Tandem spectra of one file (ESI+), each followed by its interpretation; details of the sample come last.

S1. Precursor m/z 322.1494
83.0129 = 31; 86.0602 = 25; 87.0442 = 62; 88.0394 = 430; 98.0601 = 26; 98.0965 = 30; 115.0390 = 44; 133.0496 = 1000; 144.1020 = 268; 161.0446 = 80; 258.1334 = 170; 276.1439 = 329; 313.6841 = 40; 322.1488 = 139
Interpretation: Ion C13H24NO8+, likely [M+H]+ of C13H23NO8; structure open. Class: Carboxylic acids and derivatives. Observed at 0.6 min.
Peak formulas, by exact mass: 87.0442 C4H7O2+ | 88.0394 C3H6NO2+ | 115.0390 C5H7O3+ | 133.0496 C5H9O4+ | 144.1020 C7H14NO2+ | 161.0446 C6H9O5+ | 258.1334 C12H20NO5+ (loss of CH2O2 + H2O) | 276.1439 C12H22NO6+ (loss of CH2O2) | 322.1488 C13H24NO8+ precursor

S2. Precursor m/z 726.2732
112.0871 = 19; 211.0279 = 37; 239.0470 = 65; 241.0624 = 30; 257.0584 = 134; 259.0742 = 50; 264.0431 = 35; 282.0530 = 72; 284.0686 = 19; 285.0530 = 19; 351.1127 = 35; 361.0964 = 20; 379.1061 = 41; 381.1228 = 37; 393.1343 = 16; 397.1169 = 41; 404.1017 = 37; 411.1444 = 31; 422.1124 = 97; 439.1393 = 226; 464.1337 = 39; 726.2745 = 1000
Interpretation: Not annotated. Observed at 0.6 min.

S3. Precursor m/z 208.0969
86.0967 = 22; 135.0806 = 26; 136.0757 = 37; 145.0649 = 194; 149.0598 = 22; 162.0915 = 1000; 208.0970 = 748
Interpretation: Ion C11H14NO3+, likely [M+H]+ of C11H13NO3; structure open. Observed at 0.6 min.
Peak formulas, by exact mass: 145.0649 C10H9O+ (loss of CH5NO2) | 162.0915 C10H12NO+ (loss of CH2O2) | 208.0970 C11H14NO3+ precursor

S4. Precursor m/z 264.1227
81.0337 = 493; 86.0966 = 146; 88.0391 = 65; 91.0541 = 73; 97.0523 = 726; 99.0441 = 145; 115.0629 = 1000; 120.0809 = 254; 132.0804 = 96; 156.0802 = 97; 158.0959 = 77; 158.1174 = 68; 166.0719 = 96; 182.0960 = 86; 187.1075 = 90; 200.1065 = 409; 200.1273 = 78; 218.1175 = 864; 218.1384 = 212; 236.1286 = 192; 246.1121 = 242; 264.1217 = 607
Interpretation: Ion C14H18NO4+, likely [M+H]+ of C14H17NO4; structure open. Observed at 0.6 min.
Peak formulas, by exact mass: 81.0337 C5H5O+ | 86.0966 C5H12N+ | 88.0391 C3H6NO2+ | 91.0541 C7H7+ | 99.0441 C5H7O2+ | 120.0809 C8H10N+ | 132.0804 C9H10N+ | 156.0802 C11H10N+ | 158.0959 C11H12N+ | 182.0960 C13H12N+ (loss of CH6O4) | 200.1065 C13H14NO+ (loss of CH2O2 + H2O) | 218.1175 C13H16NO2+ (loss of CH2O2) | 236.1286 C13H18NO3+ (loss of CO) | 246.1121 C14H16NO3+ (loss of H2O) | 264.1217 C14H18NO4+ precursor

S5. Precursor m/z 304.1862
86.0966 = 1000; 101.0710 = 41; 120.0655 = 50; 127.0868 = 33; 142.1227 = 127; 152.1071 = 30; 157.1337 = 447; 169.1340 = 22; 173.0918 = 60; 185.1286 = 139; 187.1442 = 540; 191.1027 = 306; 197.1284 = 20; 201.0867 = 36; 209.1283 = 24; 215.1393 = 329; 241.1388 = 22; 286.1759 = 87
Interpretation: Ion C13H26N3O5+, likely [M+H]+ of C13H25N3O5; structure open. Observed at 0.6 min.
Chance of each structure for C13H25N3O5 [M+H]+: Leu-Ala-Thr, CC(C)CC(N)C(=O)NC(C)C(=O)NC(C(=O)O)C(C)O, p=0.11 | not listed, p=0.89
Peak formulas, by exact mass: 86.0966 C5H12N+ | 101.0710 C4H9N2O+ | 120.0655 C4H10NO3+ | 142.1227 C8H16NO+ | 157.1337 C8H17N2O+ | 173.0918 C7H13N2O3+ | 185.1286 C9H17N2O2+ | 187.1442 C9H19N2O2+ | 191.1027 C7H15N2O4+ | 215.1393 C10H19N2O3+ (loss of C3H7NO2) | 286.1759 C13H24N3O4+ (loss of H2O)

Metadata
Species: Amycolatopsis
MS platform: Q-Exactive
Study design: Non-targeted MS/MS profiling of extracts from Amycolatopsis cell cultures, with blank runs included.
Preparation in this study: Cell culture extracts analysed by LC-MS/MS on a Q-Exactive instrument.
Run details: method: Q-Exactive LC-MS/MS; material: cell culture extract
Study: Amycolatopsis Extracts
Accession: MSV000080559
